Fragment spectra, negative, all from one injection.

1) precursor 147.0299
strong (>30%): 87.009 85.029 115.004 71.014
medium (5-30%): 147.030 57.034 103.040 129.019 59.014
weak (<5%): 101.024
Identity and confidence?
Composition C5H7O5-; not identified further. Estimated probability 1.00. Collision energy 27.5.
Peak formulas, by exact mass: m/z 57.034 C3H5O- (loss of C2H2O4); m/z 59.014 C2H3O2- (loss of C3H4O3); m/z 71.014 C3H3O2- (loss of C2H4O3); m/z 85.029 C4H5O2- (loss of CH2O3); m/z 87.009 C3H3O3- (loss of C2H4O2); m/z 101.024 C4H5O3- (loss of CH2O2); m/z 103.040 C4H7O3- (loss of CO2); m/z 115.004 C4H3O4- (loss of CH4O); m/z 129.019 C5H5O4- (loss of H2O); m/z 147.030 precursor

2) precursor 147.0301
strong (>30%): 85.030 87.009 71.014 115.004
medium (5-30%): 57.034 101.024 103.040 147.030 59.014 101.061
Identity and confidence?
Composition C5H7O5-; not identified further. Likely class: Fatty Acyls. Estimated probability 1.00. Collision energy 27.5.
Peak formulas, by exact mass: m/z 57.034 C3H5O- (loss of C2H2O4); m/z 59.014 C2H3O2- (loss of C3H4O3); m/z 71.014 C3H3O2- (loss of C2H4O3); m/z 85.030 C4H5O2- (loss of CH2O3); m/z 87.009 C3H3O3- (loss of C2H4O2); m/z 101.024 C4H5O3- (loss of CH2O2); m/z 103.040 C4H7O3- (loss of CO2); m/z 115.004 C4H3O4- (loss of CH4O); m/z 147.030 precursor

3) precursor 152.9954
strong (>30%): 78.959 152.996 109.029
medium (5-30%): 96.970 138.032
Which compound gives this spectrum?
Composition C3H6O5P-; not identified further. Estimated probability 1.00. Collision energy 27.5.
Peak formulas, by exact mass: m/z 78.959 O3P- (loss of C3H6O2); m/z 96.970 H2O4P- (loss of C3H4O); m/z 152.996 precursor

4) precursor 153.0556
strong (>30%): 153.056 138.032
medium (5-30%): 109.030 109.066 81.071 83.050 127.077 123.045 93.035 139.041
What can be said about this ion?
Composition C8H9O3-; not identified further. Estimated probability 1.00. Collision energy 27.5.
Peak formulas, by exact mass: m/z 81.071 C6H9- (loss of C2O3); m/z 83.050 C5H7O- (loss of C3H2O2); m/z 93.035 C6H5O- (loss of C2H4O2); m/z 109.030 C6H5O2- (loss of C2H4O); m/z 109.066 C7H9O- (loss of CO2); m/z 123.045 C7H7O2- (loss of CH2O); m/z 138.032 C7H6O3-•; m/z 139.041 C7H7O3- (loss of CH2); m/z 153.056 precursor

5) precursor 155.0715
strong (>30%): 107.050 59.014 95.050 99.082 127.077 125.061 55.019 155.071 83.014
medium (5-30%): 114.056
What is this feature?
Composition C8H11O3-; not identified further. Estimated probability 1.00. Collision energy 27.5.
Peak formulas, by exact mass: m/z 55.019 C3H3O-; m/z 59.014 C2H3O2- (loss of C6H8O); m/z 83.014 C4H3O2- (loss of C4H8O); m/z 95.050 C6H7O- (loss of C2H4O2); m/z 99.082 C6H11O- (loss of C2O2); m/z 107.050 C7H7O- (loss of CH4O2); m/z 125.061 C7H9O2- (loss of CH2O); m/z 127.077 C7H11O2- (loss of CO); m/z 155.071 precursor

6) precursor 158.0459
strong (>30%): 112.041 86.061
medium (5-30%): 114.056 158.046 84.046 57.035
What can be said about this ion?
Composition C6H8NO4-; not identified further. Estimated probability 1.00. Collision energy 27.5.
Peak formulas, by exact mass: m/z 57.035 C3H5O-; m/z 84.046 C4H6NO- (loss of C2H2O3); m/z 86.061 C4H8NO- (loss of C2O3); m/z 112.041 C5H6NO2- (loss of CH2O2); m/z 114.056 C5H8NO2- (loss of CO2); m/z 158.046 precursor

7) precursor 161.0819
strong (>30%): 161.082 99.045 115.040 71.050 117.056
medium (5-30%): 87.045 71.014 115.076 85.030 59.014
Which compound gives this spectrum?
Composition C7H13O4-; not identified further. Estimated probability 1.00. Collision energy 27.5.
Peak formulas, by exact mass: m/z 59.014 C2H3O2-; m/z 71.014 C3H3O2- (loss of C4H10O2); m/z 71.050 C4H7O- (loss of C3H6O3); m/z 85.030 C4H5O2- (loss of C3H8O2); m/z 87.045 C4H7O2- (loss of C3H6O2); m/z 99.045 C5H7O2- (loss of C2H6O2); m/z 115.040 C5H7O3- (loss of C2H6O); m/z 115.076 C6H11O2- (loss of CH2O2); m/z 117.056 C5H9O3- (loss of C2H4O); m/z 161.082 precursor

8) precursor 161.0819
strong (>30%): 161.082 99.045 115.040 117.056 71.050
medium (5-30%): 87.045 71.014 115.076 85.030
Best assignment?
Composition C7H13O4-; not identified further. Estimated probability 1.00. Collision energy 27.5.
Peak formulas, by exact mass: m/z 71.014 C3H3O2- (loss of C4H10O2); m/z 71.050 C4H7O- (loss of C3H6O3); m/z 85.030 C4H5O2- (loss of C3H8O2); m/z 87.045 C4H7O2- (loss of C3H6O2); m/z 99.045 C5H7O2- (loss of C2H6O2); m/z 115.040 C5H7O3- (loss of C2H6O); m/z 115.076 C6H11O2- (loss of CH2O2); m/z 117.056 C5H9O3- (loss of C2H4O); m/z 161.082 precursor

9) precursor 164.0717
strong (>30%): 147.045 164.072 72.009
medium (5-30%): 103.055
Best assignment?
[M-H]- of C9H11NO2: Phenylalanine, NC(Cc1ccccc1)C(=O)O. Likely class: Carboxylic acids and derivatives. Estimated probability 0.97. Collision energy 27.5.
Possible structures for C9H11NO2 [M-H]- (probability): 0.97 Phenylalanine, NC(Cc1ccccc1)C(=O)O; 0.03 not listed
Peak formulas, by exact mass: m/z 72.009 C2H2NO2- (loss of C7H8); m/z 103.055 C8H7- (loss of CH3NO2); m/z 147.045 C9H7O2- (loss of NH3); m/z 164.072 precursor

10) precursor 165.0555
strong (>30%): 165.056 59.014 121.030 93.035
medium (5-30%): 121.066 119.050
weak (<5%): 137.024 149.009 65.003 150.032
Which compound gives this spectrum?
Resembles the [M-H]- spectrum of Dihydrocaffeic acid (O=C(O)CCc1ccc(O)c(O)c1, m/z 181.0506); the precursor differs by -O. So [M-H]- of C9H10O3. Treat the relationship as a lead only. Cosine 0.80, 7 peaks. Collision energy 27.5.
Peak formulas, by exact mass: m/z 59.014 C2H3O2-; m/z 93.035 C6H5O- (loss of C3H4O2); m/z 119.050 C8H7O- (loss of CH2O2); m/z 121.030 C7H5O2- (loss of C2H4O); m/z 121.066 C8H9O- (loss of CO2); m/z 165.056 precursor

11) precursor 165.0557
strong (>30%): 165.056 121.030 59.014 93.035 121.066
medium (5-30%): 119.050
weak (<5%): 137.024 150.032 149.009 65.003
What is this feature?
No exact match. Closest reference: Dihydrocaffeic acid, O=C(O)CCc1ccc(O)c(O)c1 ([M-H]- 181.0506), shifted by -15.9949 (-O). So [M-H]- of C9H10O3. The scaffold is a hypothesis. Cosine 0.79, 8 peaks. Collision energy 27.5.
Peak formulas, by exact mass: m/z 59.014 C2H3O2-; m/z 93.035 C6H5O- (loss of C3H4O2); m/z 119.050 C8H7O- (loss of CH2O2); m/z 121.030 C7H5O2- (loss of C2H4O); m/z 121.066 C8H9O- (loss of CO2); m/z 165.056 precursor

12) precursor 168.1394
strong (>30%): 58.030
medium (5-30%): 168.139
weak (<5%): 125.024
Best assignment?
C10H18NO-; most likely C10H19NO as [M-H]-. No structure assigned. Estimated probability 0.98. Collision energy 27.5.
Peak formulas, by exact mass: m/z 58.030 C2H4NO-; m/z 168.139 precursor

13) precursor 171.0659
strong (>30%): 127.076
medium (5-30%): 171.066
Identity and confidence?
C8H11O4-; most likely C8H12O4 as [M-H]-. No structure assigned. Estimated probability 0.99. Collision energy 27.5.
Peak formulas, by exact mass: m/z 127.076 C7H11O2- (loss of CO2); m/z 171.066 precursor

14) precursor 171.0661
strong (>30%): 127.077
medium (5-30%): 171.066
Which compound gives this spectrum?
C8H11O4-; most likely C8H12O4 as [M-H]-. No structure assigned. Estimated probability 0.99. Collision energy 27.5.
Peak formulas, by exact mass: m/z 127.077 C7H11O2- (loss of CO2); m/z 171.066 precursor

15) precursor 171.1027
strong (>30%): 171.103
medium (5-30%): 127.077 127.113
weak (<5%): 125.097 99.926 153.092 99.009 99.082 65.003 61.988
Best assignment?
Composition C9H15O3-; not identified further. Estimated probability 1.00. Collision energy 27.5.
Peak formulas, by exact mass: m/z 65.003 C4HO-; m/z 99.009 C4H3O3- (loss of C5H12); m/z 99.082 C6H11O- (loss of C3H4O2); m/z 125.097 C8H13O- (loss of CH2O2); m/z 127.077 C7H11O2- (loss of C2H4O); m/z 127.113 C8H15O- (loss of CO2); m/z 153.092 C9H13O2- (loss of H2O); m/z 171.103 precursor

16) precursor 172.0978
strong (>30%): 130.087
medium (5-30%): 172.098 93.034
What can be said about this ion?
Composition C8H14NO3-; not identified further. Estimated probability 1.00. Collision energy 27.5.
Peak formulas, by exact mass: m/z 93.034 C6H5O- (loss of C2H9NO2); m/z 130.087 C6H12NO2- (loss of C2H2O); m/z 172.098 precursor

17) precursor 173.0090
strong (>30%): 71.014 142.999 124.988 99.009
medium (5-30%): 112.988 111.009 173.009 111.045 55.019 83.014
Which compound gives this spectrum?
[M-H]- of Dehydroascorbic acid (C6H6O6); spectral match. O=C1OC(C(O)CO)C(=O)C1=O. Class: Organoheterocyclic compounds > Lactones. Collision energy 27.5.
Peak formulas, by exact mass: m/z 55.019 C3H3O-; m/z 71.014 C3H3O2-; m/z 83.014 C4H3O2- (loss of C2H2O4); m/z 99.009 C4H3O3- (loss of C2H2O3); m/z 111.009 C5H3O3- (loss of CH2O3); m/z 112.988 C4HO4- (loss of C2H4O2); m/z 142.999 C5H3O5- (loss of CH2O); m/z 173.009 precursor

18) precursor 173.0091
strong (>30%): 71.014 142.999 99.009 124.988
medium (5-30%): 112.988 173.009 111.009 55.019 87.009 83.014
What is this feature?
C6H6O6, seen as [M-H]-. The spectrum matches Dehydroascorbic acid, C1(=O)C(=O)OC(C(O)CO)C1=O (MSI level 2). Class: Organoheterocyclic compounds / Lactones. Collision energy 27.5.
Peak formulas, by exact mass: m/z 55.019 C3H3O-; m/z 71.014 C3H3O2-; m/z 83.014 C4H3O2- (loss of C2H2O4); m/z 87.009 C3H3O3- (loss of C3H2O3); m/z 99.009 C4H3O3- (loss of C2H2O3); m/z 111.009 C5H3O3- (loss of CH2O3); m/z 112.988 C4HO4- (loss of C2H4O2); m/z 142.999 C5H3O5- (loss of CH2O); m/z 173.009 precursor

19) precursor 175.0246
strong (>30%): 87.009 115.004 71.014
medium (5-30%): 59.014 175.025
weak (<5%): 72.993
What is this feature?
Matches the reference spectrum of Ascorbic acid. Formula C6H8O6, ion [M-H]-, structure O=C1OC(C(O)CO)C(O)=C1O. Ambiguous: OCC(O)c1oc(O)c(O)c1O fits too. Collision energy 27.5.
Peak formulas, by exact mass: m/z 59.014 C2H3O2-; m/z 71.014 C3H3O2-; m/z 72.993 C2HO3-; m/z 87.009 C3H3O3- (loss of C3H4O3); m/z 115.004 C4H3O4- (loss of C2H4O2); m/z 175.025 precursor

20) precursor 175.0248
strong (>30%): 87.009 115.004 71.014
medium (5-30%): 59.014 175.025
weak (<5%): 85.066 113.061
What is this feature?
Ascorbic acid, C6H8O6, [M-H]-, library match (level 2). SMILES O=C1OC(C(O)CO)C(O)=C1O Alternative with the same formula: OCC(O)c1oc(O)c(O)c1O. Collision energy 27.5.
Peak formulas, by exact mass: m/z 59.014 C2H3O2-; m/z 71.014 C3H3O2-; m/z 87.009 C3H3O3- (loss of C3H4O3); m/z 115.004 C4H3O4- (loss of C2H4O2); m/z 175.025 precursor

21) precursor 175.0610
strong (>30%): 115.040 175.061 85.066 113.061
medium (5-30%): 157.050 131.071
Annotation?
Neutral formula C7H12O5 ([M-H]-); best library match 2-Isopropylmalic acid, SMILES CC(C)C(O)(CC(=O)O)C(=O)O. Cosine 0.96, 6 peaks. Collision energy 27.5.
Peak formulas, by exact mass: m/z 85.066 C5H9O- (loss of C2H2O4); m/z 113.061 C6H9O2- (loss of CH2O3); m/z 115.040 C5H7O3- (loss of C2H4O2); m/z 131.071 C6H11O3- (loss of CO2); m/z 157.050 C7H9O4- (loss of H2O); m/z 175.061 precursor

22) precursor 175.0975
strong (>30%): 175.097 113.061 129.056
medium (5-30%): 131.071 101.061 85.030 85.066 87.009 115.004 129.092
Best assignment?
Composition C8H15O4-; not identified further. Estimated probability 1.00. Collision energy 27.5.
Peak formulas, by exact mass: m/z 85.030 C4H5O2- (loss of C4H10O2); m/z 85.066 C5H9O- (loss of C3H6O3); m/z 87.009 C3H3O3- (loss of C5H12O); m/z 101.061 C5H9O2- (loss of C3H6O2); m/z 113.061 C6H9O2- (loss of C2H6O2); m/z 129.056 C6H9O3- (loss of C2H6O); m/z 129.092 C7H13O2- (loss of CH2O2); m/z 131.071 C6H11O3- (loss of C2H4O); m/z 175.097 precursor

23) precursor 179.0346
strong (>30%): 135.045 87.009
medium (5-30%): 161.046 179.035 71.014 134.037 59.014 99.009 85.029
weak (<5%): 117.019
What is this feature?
Composition C9H7O4-; not identified further. Likely class: Cinnamic acids and derivatives. Estimated probability 1.00. Collision energy 27.5.
Peak formulas, by exact mass: m/z 59.014 C2H3O2-; m/z 71.014 C3H3O2-; m/z 87.009 C3H3O3- (loss of C6H4O); m/z 99.009 C4H3O3- (loss of C5H4O); m/z 135.045 C8H7O2- (loss of CO2); m/z 179.035 precursor

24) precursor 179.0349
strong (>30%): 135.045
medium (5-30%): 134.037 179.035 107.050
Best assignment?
Caffeic acid, C9H8O4, [M-H]-, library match (level 2). SMILES O=C(O)C=Cc1ccc(O)c(O)c1 Stereochemistry is not determined. (Phenylpropanoids and polyketides > Cinnamic acids and derivatives). Collision energy 27.5.
Peak formulas, by exact mass: m/z 107.050 C7H7O- (loss of C2O3); m/z 134.037 C8H6O2-•; m/z 135.045 C8H7O2- (loss of CO2); m/z 179.035 precursor

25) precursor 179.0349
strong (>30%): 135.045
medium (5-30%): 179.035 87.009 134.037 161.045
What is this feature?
Composition C9H7O4-; not identified further. Likely class: Cinnamic acids and derivatives. Estimated probability 1.00. Collision energy 27.5.
Peak formulas, by exact mass: m/z 87.009 C3H3O3- (loss of C6H4O); m/z 135.045 C8H7O2- (loss of CO2); m/z 179.035 precursor

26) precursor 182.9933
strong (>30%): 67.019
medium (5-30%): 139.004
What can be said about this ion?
C7H3O6-; most likely C7H4O6 as [M-H]-. No structure assigned. Estimated probability 0.98. Collision energy 27.5.
Possible structures for C7H4O6 [M-H]- (probability): 0.12 Chelidonic acid, O=C(O)c1cc(=O)cc(C(=O)O)o1; 0.05 O=C(O)C=C1OC(C(=O)O)=CC1=O (in silico); 0.05 3-(2,5-dioxofuran-3-yl)-2-oxopropanoic acid, O=C1C=C(CC(=O)C(=O)O)C(=O)O1; 0.78 not listed
Peak formulas, by exact mass: m/z 67.019 C4H3O-

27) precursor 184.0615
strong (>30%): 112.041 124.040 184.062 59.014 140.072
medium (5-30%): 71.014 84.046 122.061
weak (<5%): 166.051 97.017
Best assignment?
Composition C8H10NO4-; not identified further. Estimated probability 1.00. Collision energy 27.5.
Peak formulas, by exact mass: m/z 59.014 C2H3O2-; m/z 71.014 C3H3O2-; m/z 84.046 C4H6NO-; m/z 112.041 C5H6NO2- (loss of C3H4O2); m/z 122.061 C7H8NO- (loss of CH2O3); m/z 124.040 C6H6NO2- (loss of C2H4O2); m/z 140.072 C7H10NO2- (loss of CO2); m/z 166.051 C8H8NO3- (loss of H2O); m/z 184.062 precursor

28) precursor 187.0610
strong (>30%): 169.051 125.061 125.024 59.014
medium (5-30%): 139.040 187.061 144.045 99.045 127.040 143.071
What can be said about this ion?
Composition C8H11O5-; not identified further. Estimated probability 0.99. Collision energy 27.5.
Peak formulas, by exact mass: m/z 59.014 C2H3O2-; m/z 99.045 C5H7O2- (loss of C3H4O3); m/z 125.024 C6H5O3- (loss of C2H6O2); m/z 125.061 C7H9O2- (loss of CH2O3); m/z 127.040 C6H7O3- (loss of C2H4O2); m/z 139.040 C7H7O3- (loss of CH4O2); m/z 143.071 C7H11O3- (loss of CO2); m/z 169.051 C8H9O4- (loss of H2O); m/z 187.061 precursor

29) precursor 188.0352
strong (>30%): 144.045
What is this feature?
C10H6NO3-; most likely C10H7NO3 as [M-H]-. No structure assigned. Estimated probability 0.99. Collision energy 27.5.
Possible structures for C10H7NO3 [M-H]- (probability): 0.36 Kynurenic acid, O=C(O)c1cc(=O)c2ccccc2[nH]1; 0.04 4-oxo-1H-quinoline-3-carboxylic acid, O=C(O)c1cnc2ccccc2c1O; 0.60 not listed
Peak formulas, by exact mass: m/z 144.045 C9H6NO- (loss of CO2)

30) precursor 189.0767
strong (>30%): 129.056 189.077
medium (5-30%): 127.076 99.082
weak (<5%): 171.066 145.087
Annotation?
Composition C8H13O5-; not identified further. Estimated probability 1.00. Collision energy 27.5.
Peak formulas, by exact mass: m/z 99.082 C6H11O- (loss of C2H2O4); m/z 127.076 C7H11O2- (loss of CH2O3); m/z 129.056 C6H9O3- (loss of C2H4O2); m/z 145.087 C7H13O3- (loss of CO2); m/z 171.066 C8H11O4- (loss of H2O); m/z 189.077 precursor

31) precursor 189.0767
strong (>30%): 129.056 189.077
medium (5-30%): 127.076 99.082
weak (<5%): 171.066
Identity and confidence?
Composition C8H13O5-; not identified further. Estimated probability 1.00. Collision energy 27.5.
Peak formulas, by exact mass: m/z 99.082 C6H11O- (loss of C2H2O4); m/z 127.076 C7H11O2- (loss of CH2O3); m/z 129.056 C6H9O3- (loss of C2H4O2); m/z 171.066 C8H11O4- (loss of H2O); m/z 189.077 precursor

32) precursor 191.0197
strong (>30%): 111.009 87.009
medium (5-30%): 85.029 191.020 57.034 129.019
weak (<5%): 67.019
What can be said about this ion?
Neutral formula C6H8O7 ([M-H]-); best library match Citric acid, SMILES O=C(O)CC(O)(CC(=O)O)C(=O)O. Belongs to Carboxylic acids and derivatives. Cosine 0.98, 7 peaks. Collision energy 27.5.
Peak formulas, by exact mass: m/z 57.034 C3H5O-; m/z 85.029 C4H5O2-; m/z 87.009 C3H3O3-; m/z 111.009 C5H3O3- (loss of CH4O4); m/z 129.019 C5H5O4- (loss of CH2O3); m/z 191.020 precursor

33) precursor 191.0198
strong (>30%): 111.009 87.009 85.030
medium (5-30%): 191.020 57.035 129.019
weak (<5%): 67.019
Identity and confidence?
Putatively Citric acid (C6H8O7, [M-H]-): O=C(O)CC(O)(CC(=O)O)C(=O)O Regioisomers cannot be ruled out by MS2. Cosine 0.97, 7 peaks. Collision energy 27.5.
Peak formulas, by exact mass: m/z 57.035 C3H5O-; m/z 85.030 C4H5O2-; m/z 87.009 C3H3O3-; m/z 111.009 C5H3O3- (loss of CH4O4); m/z 129.019 C5H5O4- (loss of CH2O3); m/z 191.020 precursor

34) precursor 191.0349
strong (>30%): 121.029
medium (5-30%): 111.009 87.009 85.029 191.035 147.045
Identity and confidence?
C10H7O4-; most likely C10H8O4 as [M-H]-. No structure assigned. Estimated probability 0.96. Collision energy 27.5.
Peak formulas, by exact mass: m/z 87.009 C3H3O3-; m/z 111.009 C5H3O3- (loss of C5H4O); m/z 121.029 C7H5O2- (loss of C3H2O2); m/z 147.045 C9H7O2- (loss of CO2); m/z 191.035 precursor

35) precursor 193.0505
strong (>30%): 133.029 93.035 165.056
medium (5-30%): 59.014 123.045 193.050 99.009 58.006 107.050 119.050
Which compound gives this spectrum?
Composition C10H9O4-; not identified further. Estimated probability 1.00. Collision energy 27.5.
Peak formulas, by exact mass: m/z 59.014 C2H3O2-; m/z 93.035 C6H5O-; m/z 99.009 C4H3O3- (loss of C6H6O); m/z 107.050 C7H7O- (loss of C3H2O3); m/z 119.050 C8H7O- (loss of C2H2O3); m/z 123.045 C7H7O2- (loss of C3H2O2); m/z 133.029 C8H5O2- (loss of C2H4O2); m/z 165.056 C9H9O3- (loss of CO); m/z 193.050 precursor

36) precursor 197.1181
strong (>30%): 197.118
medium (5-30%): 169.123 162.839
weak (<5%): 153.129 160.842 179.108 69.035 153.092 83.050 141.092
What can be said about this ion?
Composition C11H17O3-; not identified further. Estimated probability 1.00. Collision energy 27.5.
Peak formulas, by exact mass: m/z 69.035 C4H5O-; m/z 83.050 C5H7O-; m/z 141.092 C8H13O2- (loss of C3H4O); m/z 153.092 C9H13O2- (loss of C2H4O); m/z 153.129 C10H17O- (loss of CO2); m/z 169.123 C10H17O2- (loss of CO); m/z 179.108 C11H15O2- (loss of H2O); m/z 197.118 precursor

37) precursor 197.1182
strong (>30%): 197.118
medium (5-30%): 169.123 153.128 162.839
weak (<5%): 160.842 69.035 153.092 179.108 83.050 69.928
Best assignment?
Composition C11H17O3-; not identified further. Estimated probability 1.00. Collision energy 27.5.
Peak formulas, by exact mass: m/z 69.035 C4H5O-; m/z 83.050 C5H7O-; m/z 153.092 C9H13O2- (loss of C2H4O); m/z 153.128 C10H17O- (loss of CO2); m/z 169.123 C10H17O2- (loss of CO); m/z 179.108 C11H15O2- (loss of H2O); m/z 197.118 precursor

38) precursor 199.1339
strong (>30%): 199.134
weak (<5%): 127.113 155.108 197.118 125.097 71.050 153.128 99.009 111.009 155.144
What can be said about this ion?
Composition C11H19O3-; not identified further. Estimated probability 1.00. Collision energy 27.5.
Peak formulas, by exact mass: m/z 71.050 C4H7O-; m/z 99.009 C4H3O3-; m/z 125.097 C8H13O- (loss of C3H6O2); m/z 127.113 C8H15O- (loss of C3H4O2); m/z 153.128 C10H17O- (loss of CH2O2); m/z 155.108 C9H15O2- (loss of C2H4O); m/z 155.144 C10H19O- (loss of CO2); m/z 199.134 precursor

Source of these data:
Species named by the depositors: Bletilla striata
Acquired on: Q Exactive
Study: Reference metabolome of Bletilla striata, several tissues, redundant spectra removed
